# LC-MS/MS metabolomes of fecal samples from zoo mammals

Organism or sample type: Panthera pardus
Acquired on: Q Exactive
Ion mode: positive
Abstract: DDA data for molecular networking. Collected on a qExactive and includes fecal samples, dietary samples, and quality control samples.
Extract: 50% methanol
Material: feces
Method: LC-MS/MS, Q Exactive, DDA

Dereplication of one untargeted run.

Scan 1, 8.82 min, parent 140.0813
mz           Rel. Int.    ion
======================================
56.050       0.041        C3H6N+ (C3H4N2O lost)
57.045       0.033
58.029       0.183        C2H4NO+ (C4H6N2 lost)
58.065       0.023
70.065       0.021
71.060       0.043        C3H7N2+ (C3H3NO lost)
72.044       0.035
81.045       0.037
95.060       0.028
97.076       0.048        C5H9N2+ (HNCO lost)
98.047       0.022
98.071       1.000        C4H8N3+ (C2H2O lost)
99.055       0.300        C4H7N2O+ (C2H3N lost)
99.092       0.031
113.071      0.020
122.071      0.664        C6H8N3+ (H2O lost)
123.091      0.030
140.082      0.835        C6H10N3O+ precursor
Assignment: Composition C6H10N3O+; not identified further. Confidence 0.99.

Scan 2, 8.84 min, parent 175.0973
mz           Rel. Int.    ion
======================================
54.034       0.015
66.034       0.012
80.049       0.013
81.045       0.027        C4H5N2+ (C5H6N2 lost)
83.060       0.045        C4H7N2+ (C5H4N2 lost)
93.045       0.085        C5H5N2+ (C4H6N2 lost)
95.060       0.021        C5H7N2+ (C4H4N2 lost)
97.076       0.016
106.040      0.013
107.048      0.014
107.060      0.095        C6H7N2+ (C3H4N2 lost)
108.056      0.019        C5H6N3+ (C4H5N lost)
109.076      0.012
111.055      0.032
120.055      0.033        C6H6N3+ (C3H5N lost)
121.063      0.021
121.076      0.015
122.072      0.029        C6H8N3+ (C3H3N lost)
132.056      0.021        C7H6N3+ (C2H5N lost)
132.081      0.012
133.051      0.055        C6H5N4+ (C3H6 lost)
133.063      0.044        C7H7N3+•
133.076      0.020        C8H9N2+ (CH2N2 lost)
134.071      0.393        C7H8N3+ (C2H3N lost)
135.079      0.432        C7H9N3+•
146.071      0.015
147.066      0.021        C7H7N4+ (C2H4 lost)
147.078      0.014
148.087      0.117        C8H10N3+ (HCN lost)
158.071      0.018        C9H8N3+ (NH3 lost)
173.082      0.022
175.098      1.000        C9H11N4+ precursor
Assignment: Composition C9H11N4+; not identified further. Confidence 0.97.

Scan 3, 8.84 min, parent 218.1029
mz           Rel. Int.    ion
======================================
56.050       0.083        C3H6N+
64.057       0.037
80.948       0.100
81.045       0.200        C4H5N2+
82.945       0.422
90.977       0.065
95.060       0.111        C5H7N2+
97.076       0.053        C5H9N2+
108.056      0.064        C5H6N3+
110.071      0.193        C5H8N3+
122.071      0.415        C6H8N3+ (C4H4N2O lost)
134.071      0.245        C7H8N3+ (C3H4N2O lost)
135.003      0.045
135.067      0.347        C6H7N4+ (C4H5NO lost)
136.050      0.065        C6H6N3O+ (C4H6N2 lost)
136.075      0.046        C8H10NO+ (C2H2N4 lost)
136.086      0.081        C7H10N3+ (C3H2N2O lost)
147.066      0.059        C7H7N4+ (C3H5NO lost)
149.082      0.069        C7H9N4+ (C3H3NO lost)
150.067      0.055        C7H8N3O+ (C3H4N2 lost)
161.082      0.070        C8H9N4+ (C2H3NO lost)
175.097      0.207        C9H11N4+ (HNCO lost)
176.092      0.389        C8H10N5+ (C2H2O lost)
177.077      1.000        C8H9N4O+ (C2H3N lost)
177.100      0.078
177.113      0.313
178.084      0.047
180.077      0.573
191.094      0.061
200.093      0.060        C10H10N5+ (H2O lost)
218.104      0.425        C10H12N5O+ precursor
Assignment: Composition C10H12N5O+; not identified further. This ion alone may not settle the call. Confidence 0.92.

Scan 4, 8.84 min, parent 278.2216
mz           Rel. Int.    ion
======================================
55.054       0.022        C4H7+
67.054       0.109        C5H7+
69.070       0.104        C5H9+
70.065       0.016        C4H8N+
71.049       0.036        C4H7O+
71.086       0.018        C5H11+
81.070       0.240        C6H9+
83.085       0.044        C6H11+
85.065       0.030        C5H9O+
95.086       0.348        C7H11+
97.101       0.039        C7H13+
131.856      0.020
137.133      0.073        C10H17+
155.143      0.027        C10H19O+
196.170      0.091        C12H22NO+ (C4H6N2 lost)
237.196      0.089        C14H25N2O+ (C2H3N lost)
278.222      1.000        C16H28N3O+ precursor
Assignment: Composition C16H28N3O+; not identified further. Confidence 0.95.

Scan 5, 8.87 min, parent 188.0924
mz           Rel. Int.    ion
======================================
67.029       0.015
79.029       0.025
81.045       0.046        C4H5N2+
83.060       0.019
88.021       0.025
95.060       0.016
105.044      0.028
106.040      0.127        C5H4N3+ (C4H6N2 lost)
119.060      0.019
120.056      0.129        C6H6N3+ (C3H4N2 lost)
122.071      0.059        C6H8N3+ (C3H2N2 lost)
123.055      0.016
123.964      0.073
134.071      0.017
141.066      0.154
146.058      0.074        C7H6N4+•
146.071      0.155        C8H8N3+ (CH2N2 lost)
147.067      0.734        C7H7N4+ (C2H3N lost)
147.078      0.104        C8H9N3+•
148.074      0.163        C7H8N4+•
159.067      0.022
160.086      0.027
161.082      0.185        C8H9N4+ (HCN lost)
164.990      0.016
165.077      0.178
173.083      0.029
188.093      1.000        C9H10N5+ precursor
Assignment: Composition C9H10N5+; not identified further. Confidence 0.99.

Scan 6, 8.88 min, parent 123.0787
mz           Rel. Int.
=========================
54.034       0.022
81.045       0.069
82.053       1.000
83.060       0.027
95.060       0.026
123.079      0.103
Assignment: No confident match or formula.

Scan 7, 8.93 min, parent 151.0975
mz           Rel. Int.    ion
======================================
56.050       0.047        C3H6N+ (C4H5N3 lost)
59.060       0.012
67.029       0.092        C3H3N2+ (C4H8N2 lost)
68.032       0.020
68.050       0.112        C4H6N+ (C3H5N3 lost)
69.045       0.185        C3H5N2+ (C4H6N2 lost)
81.045       0.065        C4H5N2+ (C3H6N2 lost)
82.065       0.059        C5H8N+ (C2H3N3 lost)
83.060       0.139        C4H7N2+ (C3H4N2 lost)
84.055       0.044        C3H6N3+ (C4H5N lost)
85.076       0.013
93.045       0.013
95.060       0.050        C5H7N2+ (C2H4N2 lost)
96.055       0.013
96.068       0.013
97.076       0.076        C5H9N2+ (C2H2N2 lost)
98.071       0.017
107.060      0.048        C6H7N2+ (CH4N2 lost)
108.056      0.063        C5H6N3+ (C2H5N lost)
109.076      0.223        C6H9N2+ (CH2N2 lost)
110.071      0.569        C5H8N3+ (C2H3N lost)
110.083      0.119
111.020      0.018
111.055      0.050
111.079      0.328
121.063      0.037
122.071      0.152        C6H8N3+ (CH3N lost)
123.066      0.039        C5H7N4+ (C2H4 lost)
123.092      0.089
124.087      0.141        C6H10N3+ (HCN lost)
133.076      0.020
134.071      0.103        C7H8N3+ (NH3 lost)
135.066      0.013
141.054      0.031
151.097      1.000        C7H11N4+ precursor
Assignment: Composition C7H11N4+; not identified further. Confidence 0.99.

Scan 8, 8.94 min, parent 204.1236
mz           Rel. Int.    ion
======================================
54.034       0.057        C3H4N+
56.050       0.054        C3H6N+
58.967       0.045
81.045       0.335        C4H5N2+
93.045       0.070        C5H5N2+
95.060       0.088        C5H7N2+
96.056       0.059        C4H6N3+
97.076       0.117        C5H9N2+
110.071      0.064        C5H8N3+ (C5H6N2 lost)
112.915      0.057
113.964      0.094
120.056      0.247        C6H6N3+ (C4H8N2 lost)
121.051      0.061        C5H5N4+ (C5H9N lost)
121.076      0.068        C7H9N2+ (C3H5N3 lost)
122.071      0.541        C6H8N3+ (C4H6N2 lost)
124.087      0.105        C6H10N3+ (C4H4N2 lost)
134.072      0.078        C7H8N3+ (C3H6N2 lost)
136.087      0.126        C7H10N3+ (C3H4N2 lost)
149.082      0.069        C7H9N4+ (C3H5N lost)
161.083      0.446        C8H9N4+ (C2H5N lost)
162.077      0.290        C7H8N5+ (C3H6 lost)
162.087      0.289
162.102      0.088        C9H12N3+ (CH2N2 lost)
163.062      0.442
163.098      1.000        C8H11N4+ (C2H3N lost)
164.106      0.073
176.093      0.054        C8H10N5+ (C2H4 lost)
187.097      0.078        C10H11N4+ (NH3 lost)
204.124      0.955        C10H14N5+ precursor
Assignment: Composition C10H14N5+; not identified further. Confidence 0.98.

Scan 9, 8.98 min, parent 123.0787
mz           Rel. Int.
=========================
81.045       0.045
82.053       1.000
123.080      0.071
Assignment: Not annotated.

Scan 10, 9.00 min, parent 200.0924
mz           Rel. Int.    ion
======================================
66.034       0.065        C4H4N+
74.096       0.038
81.045       0.039        C4H5N2+
90.977       0.182
93.045       0.037
109.040      0.031
118.040      0.218        C6H4N3+ (C4H6N2 lost)
120.056      0.035
122.071      0.078        C6H8N3+ (C4H2N2 lost)
132.055      0.141        C7H6N3+ (C3H4N2 lost)
133.063      0.098        C7H7N3+•
135.079      0.030
136.051      0.098
146.071      0.035
158.058      0.037
158.071      0.086        C9H8N3+ (CH2N2 lost)
159.067      0.858        C8H7N4+ (C2H3N lost)
160.074      0.945        C8H8N4+•
173.082      0.156        C9H9N4+ (HCN lost)
177.077      0.030
200.093      1.000        C10H10N5+ precursor
Assignment: Composition C10H10N5+; not identified further. Confidence 0.95.

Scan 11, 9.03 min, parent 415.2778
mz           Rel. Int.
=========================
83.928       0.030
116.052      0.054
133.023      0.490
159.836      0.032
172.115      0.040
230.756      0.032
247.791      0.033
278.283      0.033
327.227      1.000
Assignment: Not annotated.

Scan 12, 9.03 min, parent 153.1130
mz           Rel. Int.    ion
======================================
54.034       0.020
56.050       0.087        C3H6N+ (C4H7N3 lost)
58.065       0.016
59.061       0.053        C2H7N2+ (C5H6N2 lost)
68.049       0.069        C4H6N+ (C3H7N3 lost)
69.045       0.031        C3H5N2+ (C4H8N2 lost)
70.065       0.074        C4H8N+ (C3H5N3 lost)
71.060       0.097        C3H7N2+ (C4H6N2 lost)
81.045       0.025        C4H5N2+ (C3H8N2 lost)
82.065       0.017
83.060       0.158        C4H7N2+ (C3H6N2 lost)
84.056       0.023
85.076       0.080        C4H9N2+ (C3H4N2 lost)
89.001       0.016
95.060       0.169        C5H7N2+ (C2H6N2 lost)
96.068       0.016
96.080       0.015
97.076       0.139        C5H9N2+ (C2H4N2 lost)
109.076      0.107        C6H9N2+ (CH4N2 lost)
110.071      0.398        C5H8N3+ (C2H5N lost)
111.055      0.163
111.079      0.217
111.092      0.220        C6H11N2+ (CH2N2 lost)
112.018      0.061
112.050      0.065
112.087      0.589        C5H10N3+ (C2H3N lost)
113.071      0.015
115.086      0.066
122.071      0.225        C6H8N3+ (CH5N lost)
124.087      0.030        C6H10N3+ (CH3N lost)
126.103      0.024        C6H12N3+ (HCN lost)
134.071      0.023
135.091      0.027
136.087      0.363        C7H10N3+ (NH3 lost)
138.065      0.015
153.113      1.000        C7H13N4+ precursor
Assignment: Composition C7H13N4+; not identified further. Confidence 0.98.

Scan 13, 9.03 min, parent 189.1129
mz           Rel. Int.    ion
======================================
54.034       0.024
56.050       0.023
66.034       0.083        C4H4N+
67.029       0.022
95.060       0.028
106.040      0.026
106.904      0.072
107.060      0.448        C6H7N2+ (C4H6N2 lost)
109.076      0.029
120.055      0.038
121.076      0.031
122.071      0.040
134.071      0.065        C7H8N3+ (C3H5N lost)
135.078      0.024
136.086      0.029
141.066      0.040
146.071      0.035
147.066      0.391        C7H7N4+ (C3H6 lost)
147.931      0.084
148.062      0.021
148.074      0.129        C7H8N4+•
148.087      1.000        C8H10N3+ (C2H3N lost)
149.095      0.068
161.082      0.093        C8H9N4+ (C2H4 lost)
165.077      0.064
189.113      0.894        C10H13N4+ precursor
Assignment: Composition C10H13N4+; not identified further. Confidence 0.91.

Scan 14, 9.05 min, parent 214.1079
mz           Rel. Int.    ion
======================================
54.034       0.022
83.060       0.023
91.029       0.024
93.045       0.030
108.055      0.029
119.061      0.023
120.056      0.026
132.056      0.264        C7H6N3+ (C4H6N2 lost)
134.071      0.045        C7H8N3+ (C4H4N2 lost)
136.087      0.027
144.158      0.023
145.050      0.033
146.061      0.023
146.071      0.167        C8H8N3+ (C3H4N2 lost)
147.079      0.025
159.066      0.027
161.081      0.052        C8H9N4+ (C3H3N lost)
172.061      0.081        C8H6N5+ (C3H6 lost)
172.074      0.082
172.087      0.028
173.082      0.978        C9H9N4+ (C2H3N lost)
174.090      0.244        C9H10N4+•
187.098      0.127        C10H11N4+ (HCN lost)
212.058      0.022
212.093      0.024
214.108      1.000        C11H12N5+ precursor
Assignment: Composition C11H12N5+; not identified further. Confidence 1.00.

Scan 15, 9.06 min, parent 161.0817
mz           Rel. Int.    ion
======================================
68.049       0.027
79.029       0.068        C4H3N2+ (C4H6N2 lost)
93.045       0.065        C5H5N2+ (C3H4N2 lost)
119.048      0.020
119.060      0.021
120.056      0.943        C6H6N3+ (C2H3N lost)
121.063      0.301        C6H7N3+•
133.063      0.054
134.071      0.106        C7H8N3+ (HCN lost)
138.066      0.205
161.082      1.000        C8H9N4+ precursor
Assignment: Composition C8H9N4+; not identified further. Confidence 1.00.

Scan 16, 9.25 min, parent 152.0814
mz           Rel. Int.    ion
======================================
54.034       0.035        C3H4N+ (C4H6N2O lost)
56.050       0.094        C3H6N+ (C4H4N2O lost)
58.065       0.038        C3H8N+ (C4H2N2O lost)
67.029       0.019
68.050       0.093        C4H6N+ (C3H4N2O lost)
69.045       0.169        C3H5N2+ (C4H5NO lost)
70.065       0.085        C4H8N+ (C3H2N2O lost)
71.060       0.023
81.045       0.059        C4H5N2+ (C3H5NO lost)
82.065       0.057        C5H8N+ (C2H2N2O lost)
83.060       0.284        C4H7N2+ (C3H3NO lost)
84.056       0.041        C3H6N3+ (C4H4O lost)
88.004       0.057
93.045       0.038        C5H5N2+ (C2H5NO lost)
94.065       0.038        C6H8N+ (CH2N2O lost)
95.060       0.069        C5H7N2+ (C2H3NO lost)
97.010       0.023
97.076       0.279        C5H9N2+ (C2HNO lost)
98.071       0.038        C4H8N3+ (C3H2O lost)
107.060      0.020
108.055      0.018
109.076      0.166        C6H9N2+ (HNCO lost)
110.071      0.723        C5H8N3+ (C2H2O lost)
111.020      0.072
111.055      0.271        C5H7N2O+ (C2H3N lost)
111.080      0.248
111.091      0.175
120.026      0.015
121.063      0.017
122.071      0.342        C6H8N3+ (CH2O lost)
123.067      0.021
124.087      0.119        C6H10N3+ (CO lost)
125.071      0.022
134.071      0.149        C7H8N3+ (H2O lost)
135.092      0.083
152.082      1.000        C7H10N3O+ precursor
Assignment: Composition C7H10N3O+; not identified further. Confidence 0.94.

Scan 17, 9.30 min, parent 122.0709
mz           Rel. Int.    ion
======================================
54.034       0.084        C3H4N+ (C3H4N2 lost)
68.050       0.030        C4H6N+ (C2H2N2 lost)
80.049       0.017
81.045       0.302        C4H5N2+ (C2H3N lost)
82.052       0.741
95.060       0.122        C5H7N2+ (HCN lost)
105.045      0.018
120.056      0.079
122.071      1.000        C6H8N3+ precursor
Assignment: Composition C6H8N3+; not identified further. Confidence 1.00.

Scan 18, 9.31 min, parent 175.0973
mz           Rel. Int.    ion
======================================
81.045       0.020        C4H5N2+ (C5H6N2 lost)
82.053       0.012
83.060       0.040        C4H7N2+ (C5H4N2 lost)
93.045       0.079        C5H5N2+ (C4H6N2 lost)
95.060       0.012
107.060      0.101        C6H7N2+ (C3H4N2 lost)
108.056      0.027        C5H6N3+ (C4H5N lost)
111.055      0.028
120.056      0.026        C6H6N3+ (C3H5N lost)
121.063      0.025
122.071      0.029        C6H8N3+ (C3H3N lost)
132.056      0.023        C7H6N3+ (C2H5N lost)
133.051      0.048        C6H5N4+ (C3H6 lost)
133.063      0.063        C7H7N3+•
133.076      0.019
134.071      0.465        C7H8N3+ (C2H3N lost)
135.079      0.454        C7H9N3+•
147.067      0.028        C7H7N4+ (C2H4 lost)
148.087      0.115        C8H10N3+ (HCN lost)
173.082      0.039
175.098      1.000        C9H11N4+ precursor
Assignment: Composition C9H11N4+; not identified further. Confidence 0.97.
